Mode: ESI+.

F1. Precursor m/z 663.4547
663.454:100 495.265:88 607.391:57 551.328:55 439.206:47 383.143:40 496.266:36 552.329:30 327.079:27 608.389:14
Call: Putatively Tris(2,4-di-tert-butylphenyl)phosphate (C42H63O4P, [M+H]+): CC(C)(C)c1ccc(OP(=O)(Oc2ccc(C(C)(C)C)cc2C(C)(C)C)Oc2ccc(C(C)(C)C)cc2C(C)(C)C)c(C(C)(C)C)c1 A positional isomer or stereoisomer could give the same spectrum. RT = 616 s.
Assigned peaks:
m/z 495.265 C30H40O4P+
m/z 551.328 C34H48O4P+
m/z 607.391 C38H56O4P+ loss of C4H8
m/z 663.454 precursor

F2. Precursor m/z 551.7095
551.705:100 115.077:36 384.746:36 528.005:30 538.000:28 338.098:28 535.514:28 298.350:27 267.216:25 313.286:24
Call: Unknown. RT = 526 s

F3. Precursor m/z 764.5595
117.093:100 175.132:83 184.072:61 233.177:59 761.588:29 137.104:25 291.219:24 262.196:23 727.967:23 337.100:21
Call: Lipid: PC O-36:6 (C44H78NO7P, [M+H]+). Only the total of carbons and double bonds is known. RT = 514 s.
Assigned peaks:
m/z 175.132 C9H19O3+
m/z 233.177 C15H23NO+•
m/z 291.219 C18H29NO2+•

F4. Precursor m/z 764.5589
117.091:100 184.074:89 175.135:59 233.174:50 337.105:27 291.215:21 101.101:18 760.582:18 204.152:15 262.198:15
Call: ether phosphatidylcholine; PC O-36:6; C44H78NO7P; [M+H]+. RT = 513 s.
Assigned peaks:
m/z 117.091 C6H13O2+
m/z 175.135 C12H17N+•
m/z 184.074 C5H15NO4P+
m/z 233.174 C12H25O4+

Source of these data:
Mass spectrometer: maXis
Sample metadata: run type: pooled QC
Dataset: Danone fermentation study
